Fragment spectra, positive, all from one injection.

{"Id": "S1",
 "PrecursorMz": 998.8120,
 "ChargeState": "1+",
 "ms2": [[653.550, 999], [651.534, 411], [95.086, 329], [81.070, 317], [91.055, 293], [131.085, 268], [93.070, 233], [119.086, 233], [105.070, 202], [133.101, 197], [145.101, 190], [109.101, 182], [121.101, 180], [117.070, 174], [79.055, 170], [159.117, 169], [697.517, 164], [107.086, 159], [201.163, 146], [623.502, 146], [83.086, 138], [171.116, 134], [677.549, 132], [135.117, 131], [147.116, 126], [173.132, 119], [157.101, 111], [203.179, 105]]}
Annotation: Fragment formulas: 653.550 C43H73O4+, 651.534 C43H71O4+, 131.085 C10H11+, 95.086 C7H11+, 91.055 C7H7+, 81.070 C6H9+. triacylglycerol; TG 62:11; C65H104O6; [M+NH4]+. Elutes at 16.2 min. Energy setting: 25.

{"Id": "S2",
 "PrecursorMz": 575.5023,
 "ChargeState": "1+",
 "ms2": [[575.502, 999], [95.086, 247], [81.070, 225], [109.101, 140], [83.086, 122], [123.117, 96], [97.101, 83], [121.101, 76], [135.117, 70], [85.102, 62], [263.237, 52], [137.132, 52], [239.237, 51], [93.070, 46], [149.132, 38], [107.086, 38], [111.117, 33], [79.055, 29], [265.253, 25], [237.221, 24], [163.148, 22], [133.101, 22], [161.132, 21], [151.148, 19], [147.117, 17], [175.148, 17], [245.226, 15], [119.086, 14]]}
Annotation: Composition C37H67O4+; not identified further. Likely class: Glycerolipids. Confidence 1.00. Elutes at 16.2 min. Energy setting: 25.

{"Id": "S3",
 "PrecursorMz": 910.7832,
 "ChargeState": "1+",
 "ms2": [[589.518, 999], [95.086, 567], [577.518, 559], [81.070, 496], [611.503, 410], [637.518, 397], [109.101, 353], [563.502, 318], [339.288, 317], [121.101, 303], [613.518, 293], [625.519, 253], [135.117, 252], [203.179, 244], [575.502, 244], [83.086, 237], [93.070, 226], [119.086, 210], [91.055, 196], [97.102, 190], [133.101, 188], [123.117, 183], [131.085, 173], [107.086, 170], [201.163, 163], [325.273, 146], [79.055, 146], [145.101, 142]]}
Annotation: Level 3: TG 55:6 | C58H100O6 | [M+NH4]+. Elutes at 16.3 min. Energy setting: 25.

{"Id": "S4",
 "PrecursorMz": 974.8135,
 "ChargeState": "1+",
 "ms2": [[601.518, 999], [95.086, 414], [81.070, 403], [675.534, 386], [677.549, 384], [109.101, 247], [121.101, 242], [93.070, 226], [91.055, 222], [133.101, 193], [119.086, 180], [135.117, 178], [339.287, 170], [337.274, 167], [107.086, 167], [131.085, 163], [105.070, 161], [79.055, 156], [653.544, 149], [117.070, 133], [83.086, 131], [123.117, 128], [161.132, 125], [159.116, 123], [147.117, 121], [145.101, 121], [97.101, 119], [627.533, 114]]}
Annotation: [M+NH4]+ of TG 60:9, C63H104O6 (rule-based lipid annotation). Sum composition; the individual chains are not resolved. Elutes at 16.2 min. Energy setting: 25.

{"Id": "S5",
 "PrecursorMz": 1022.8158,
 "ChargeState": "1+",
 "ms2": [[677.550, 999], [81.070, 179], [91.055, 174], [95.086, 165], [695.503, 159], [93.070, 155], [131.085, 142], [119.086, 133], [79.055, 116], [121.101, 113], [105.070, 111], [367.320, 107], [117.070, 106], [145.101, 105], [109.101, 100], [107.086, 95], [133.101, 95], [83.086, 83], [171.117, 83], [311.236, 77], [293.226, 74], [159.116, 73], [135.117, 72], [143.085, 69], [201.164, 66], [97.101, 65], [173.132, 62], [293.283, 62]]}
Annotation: Fragments: 677.550 C45H73O4+, 95.086 C7H11+, 91.055 C7H7+, 81.070 C6H9+. Ion formula probably C67H108NO6+. Elutes at 16.1 min. Energy setting: 25.

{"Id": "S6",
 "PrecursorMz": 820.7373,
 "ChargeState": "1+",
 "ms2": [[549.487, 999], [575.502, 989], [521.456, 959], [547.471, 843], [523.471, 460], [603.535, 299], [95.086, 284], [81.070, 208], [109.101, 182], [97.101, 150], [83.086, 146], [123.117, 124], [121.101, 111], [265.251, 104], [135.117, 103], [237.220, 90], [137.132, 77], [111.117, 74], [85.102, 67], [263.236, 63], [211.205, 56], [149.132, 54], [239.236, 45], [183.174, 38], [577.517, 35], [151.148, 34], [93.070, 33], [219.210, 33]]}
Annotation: Peaks explained: 575.502 C37H67O4+, 549.487 C35H65O4+, 521.456 C33H61O4+. Lipid: TG 48:2 (C51H94O6, [M+NH4]+). Elutes at 16.1 min. Energy setting: 25.

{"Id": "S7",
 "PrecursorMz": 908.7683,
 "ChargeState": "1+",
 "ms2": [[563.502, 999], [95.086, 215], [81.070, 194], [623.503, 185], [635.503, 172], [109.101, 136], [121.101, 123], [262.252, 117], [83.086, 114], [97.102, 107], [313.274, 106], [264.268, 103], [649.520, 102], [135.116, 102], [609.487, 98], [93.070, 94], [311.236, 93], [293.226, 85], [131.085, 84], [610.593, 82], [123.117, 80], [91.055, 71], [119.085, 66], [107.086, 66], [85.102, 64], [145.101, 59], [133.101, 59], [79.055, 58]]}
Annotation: Lipid: TG 55:7 (C58H98O6, [M+NH4]+). Elutes at 16.2 min. Energy setting: 25.

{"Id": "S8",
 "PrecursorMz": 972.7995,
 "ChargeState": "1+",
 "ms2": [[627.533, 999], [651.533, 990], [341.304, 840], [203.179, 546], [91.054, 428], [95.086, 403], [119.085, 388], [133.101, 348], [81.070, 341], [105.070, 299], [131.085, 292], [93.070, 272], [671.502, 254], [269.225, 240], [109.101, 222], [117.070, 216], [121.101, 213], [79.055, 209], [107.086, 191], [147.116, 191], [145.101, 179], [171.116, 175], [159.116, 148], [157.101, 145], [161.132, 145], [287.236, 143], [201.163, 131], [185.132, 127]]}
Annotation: Main product ions: 651.533 C43H71O4+, 627.533 C41H71O4+, 203.179 C15H23+, 91.054 C7H7+. Lipid: TG 60:10 (C63H102O6, [M+NH4]+). Elutes at 16.2 min. Energy setting: 25.

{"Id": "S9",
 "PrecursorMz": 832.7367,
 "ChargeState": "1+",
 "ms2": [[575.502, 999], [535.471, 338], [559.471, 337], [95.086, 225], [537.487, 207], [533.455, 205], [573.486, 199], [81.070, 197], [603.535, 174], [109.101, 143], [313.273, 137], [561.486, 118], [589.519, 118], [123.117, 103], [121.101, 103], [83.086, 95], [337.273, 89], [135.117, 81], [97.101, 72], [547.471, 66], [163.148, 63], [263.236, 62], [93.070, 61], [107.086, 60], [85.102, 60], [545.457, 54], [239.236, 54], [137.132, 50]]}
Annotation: Lipid: TG 49:3 (C52H94O6, [M+NH4]+). Elutes at 16.1 min. Energy setting: 25.

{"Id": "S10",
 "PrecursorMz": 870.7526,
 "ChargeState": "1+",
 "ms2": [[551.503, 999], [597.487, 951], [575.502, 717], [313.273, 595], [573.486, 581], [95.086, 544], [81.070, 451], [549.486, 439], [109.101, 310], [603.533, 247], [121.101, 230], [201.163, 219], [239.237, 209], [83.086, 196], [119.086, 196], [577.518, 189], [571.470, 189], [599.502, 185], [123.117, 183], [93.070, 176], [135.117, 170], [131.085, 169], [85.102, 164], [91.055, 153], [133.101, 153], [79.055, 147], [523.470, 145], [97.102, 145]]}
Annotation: Peaks explained: 597.487 C39H65O4+, 575.502 C37H67O4+, 551.503 C35H67O4+. Level 3: TG 52:5 | C55H96O6 | [M+NH4]+. Elutes at 16.2 min. Energy setting: 25.

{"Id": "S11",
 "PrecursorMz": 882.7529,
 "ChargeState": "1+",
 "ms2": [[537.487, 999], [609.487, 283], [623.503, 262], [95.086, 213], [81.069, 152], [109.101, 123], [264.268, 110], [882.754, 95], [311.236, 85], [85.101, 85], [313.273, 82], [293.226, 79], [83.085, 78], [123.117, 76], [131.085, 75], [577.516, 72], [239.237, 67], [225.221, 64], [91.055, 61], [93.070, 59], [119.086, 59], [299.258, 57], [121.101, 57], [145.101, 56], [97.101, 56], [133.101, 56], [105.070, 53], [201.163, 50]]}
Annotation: [M+NH4]+ of TG 53:6, C56H96O6 (rule-based lipid annotation). Elutes at 16.2 min. Energy setting: 25.

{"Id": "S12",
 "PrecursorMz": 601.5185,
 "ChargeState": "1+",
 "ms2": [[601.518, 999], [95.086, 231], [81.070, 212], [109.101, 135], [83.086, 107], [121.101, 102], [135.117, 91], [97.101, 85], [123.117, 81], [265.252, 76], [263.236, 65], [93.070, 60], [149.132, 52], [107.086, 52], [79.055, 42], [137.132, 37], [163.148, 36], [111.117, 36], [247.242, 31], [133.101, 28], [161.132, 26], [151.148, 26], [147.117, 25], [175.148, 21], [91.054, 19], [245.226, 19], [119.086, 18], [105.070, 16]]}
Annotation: Composition C39H69O4+; not identified further. Likely class: Glycerolipids. Confidence 1.00. Elutes at 16.2 min. Energy setting: 25.

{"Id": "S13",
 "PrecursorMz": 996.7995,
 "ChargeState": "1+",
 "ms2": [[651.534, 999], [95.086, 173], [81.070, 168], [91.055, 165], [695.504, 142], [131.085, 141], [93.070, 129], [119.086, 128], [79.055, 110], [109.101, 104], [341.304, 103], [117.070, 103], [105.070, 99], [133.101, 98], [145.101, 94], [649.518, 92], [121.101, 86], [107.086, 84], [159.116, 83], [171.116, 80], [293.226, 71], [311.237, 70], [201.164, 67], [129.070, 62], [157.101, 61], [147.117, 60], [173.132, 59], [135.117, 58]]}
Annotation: Main product ions: 651.534 C43H71O4+, 95.086 C7H11+, 81.070 C6H9+. Ion formula probably C65H106NO6+. Elutes at 16.1 min. Energy setting: 25.

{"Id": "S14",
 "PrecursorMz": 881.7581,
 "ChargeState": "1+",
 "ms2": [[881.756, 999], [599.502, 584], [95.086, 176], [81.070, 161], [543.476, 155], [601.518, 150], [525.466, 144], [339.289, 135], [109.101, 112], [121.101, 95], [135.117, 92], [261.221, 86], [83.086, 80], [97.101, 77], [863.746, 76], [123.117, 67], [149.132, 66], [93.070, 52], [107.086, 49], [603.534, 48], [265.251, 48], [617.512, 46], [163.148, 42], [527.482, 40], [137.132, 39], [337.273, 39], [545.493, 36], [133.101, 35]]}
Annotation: Likely formula C57H100O6 ([M+H]+, ion C57H101O6+). Likely class: Glycerolipids. Confidence 0.94. Elutes at 16.2 min. Energy setting: 25.

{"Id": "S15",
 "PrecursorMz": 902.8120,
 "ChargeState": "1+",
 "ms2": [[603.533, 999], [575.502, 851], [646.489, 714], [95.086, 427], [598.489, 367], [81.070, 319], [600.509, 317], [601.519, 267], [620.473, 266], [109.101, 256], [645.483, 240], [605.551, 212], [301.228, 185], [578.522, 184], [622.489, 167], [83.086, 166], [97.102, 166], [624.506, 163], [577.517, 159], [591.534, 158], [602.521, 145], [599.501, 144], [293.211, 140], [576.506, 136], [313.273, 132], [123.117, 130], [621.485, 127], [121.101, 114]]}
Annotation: Fragment formulas: 601.519 C39H69O4+, 575.502 C37H67O4+, 95.086 C7H11+, 81.070 C6H9+. Level 3: TG 54:3 | C57H104O6 | [M+NH4]+. Sum composition; the individual chains are not resolved. Elutes at 16.2 min. Energy setting: 25.

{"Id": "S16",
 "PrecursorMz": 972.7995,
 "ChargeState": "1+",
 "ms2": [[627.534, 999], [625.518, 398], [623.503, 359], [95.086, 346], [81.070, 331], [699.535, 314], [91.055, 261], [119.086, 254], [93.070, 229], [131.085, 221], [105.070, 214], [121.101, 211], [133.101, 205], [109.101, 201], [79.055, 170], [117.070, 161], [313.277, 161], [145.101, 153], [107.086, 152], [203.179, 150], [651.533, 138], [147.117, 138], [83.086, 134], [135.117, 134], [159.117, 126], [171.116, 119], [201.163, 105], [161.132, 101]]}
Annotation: Level 3: TG 60:10 | C63H102O6 | [M+NH4]+. Elutes at 16.1 min. Energy setting: 25.

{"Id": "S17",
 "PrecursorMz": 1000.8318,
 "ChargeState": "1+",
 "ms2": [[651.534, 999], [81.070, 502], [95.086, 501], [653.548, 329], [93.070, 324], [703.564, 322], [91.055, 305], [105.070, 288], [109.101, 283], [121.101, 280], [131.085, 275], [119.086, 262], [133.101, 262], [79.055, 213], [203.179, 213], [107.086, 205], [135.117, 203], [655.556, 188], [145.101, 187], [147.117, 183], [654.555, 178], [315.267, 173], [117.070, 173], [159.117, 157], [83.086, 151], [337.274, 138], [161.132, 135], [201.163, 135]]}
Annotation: Lipid: TG 62:10 (C65H106O6, [M+NH4]+). Elutes at 16.2 min. Energy setting: 25.

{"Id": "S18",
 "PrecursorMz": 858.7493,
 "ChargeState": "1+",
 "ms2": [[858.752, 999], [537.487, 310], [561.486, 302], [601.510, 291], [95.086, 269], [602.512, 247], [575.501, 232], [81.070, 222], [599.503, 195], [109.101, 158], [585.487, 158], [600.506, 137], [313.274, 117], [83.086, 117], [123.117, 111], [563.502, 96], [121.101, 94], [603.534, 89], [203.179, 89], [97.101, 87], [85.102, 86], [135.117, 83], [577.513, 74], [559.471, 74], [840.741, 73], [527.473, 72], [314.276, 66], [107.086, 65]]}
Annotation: Composition C54H100NO6+; not identified further. Likely class: Glycerolipids. Confidence 0.99. Elutes at 16.2 min. Energy setting: 25.

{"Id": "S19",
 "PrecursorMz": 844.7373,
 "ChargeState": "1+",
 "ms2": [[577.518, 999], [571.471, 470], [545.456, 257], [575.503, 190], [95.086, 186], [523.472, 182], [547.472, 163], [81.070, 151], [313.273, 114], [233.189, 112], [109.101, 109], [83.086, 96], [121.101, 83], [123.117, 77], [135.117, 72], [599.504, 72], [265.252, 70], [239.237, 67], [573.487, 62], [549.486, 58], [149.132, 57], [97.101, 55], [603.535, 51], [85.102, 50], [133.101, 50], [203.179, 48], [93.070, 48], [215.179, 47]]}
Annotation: triacylglycerol; TG 50:4; C53H94O6; [M+NH4]+. Elutes at 16.1 min. Energy setting: 25.

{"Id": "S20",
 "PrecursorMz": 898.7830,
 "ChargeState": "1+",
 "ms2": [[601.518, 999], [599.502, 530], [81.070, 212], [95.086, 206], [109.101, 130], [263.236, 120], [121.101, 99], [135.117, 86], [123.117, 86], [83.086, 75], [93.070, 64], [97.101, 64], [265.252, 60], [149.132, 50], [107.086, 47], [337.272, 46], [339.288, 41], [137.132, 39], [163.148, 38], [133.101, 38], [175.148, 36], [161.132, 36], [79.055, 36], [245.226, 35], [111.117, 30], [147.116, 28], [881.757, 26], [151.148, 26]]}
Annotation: Level 3: TG 54:5 | C57H100O6 | [M+NH4]+. Elutes at 16.2 min. Energy setting: 25.

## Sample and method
Mass spectrometer: Thermo Q Exactive Plus Orbitrap
Sample: run type: pooled QC; method: positive mode, reversed phase C18; material: Liver; chromatography: Reversed phase; ACQUITY UPLC CSH C18 (100 x 2.1mm,1.7um)
Title: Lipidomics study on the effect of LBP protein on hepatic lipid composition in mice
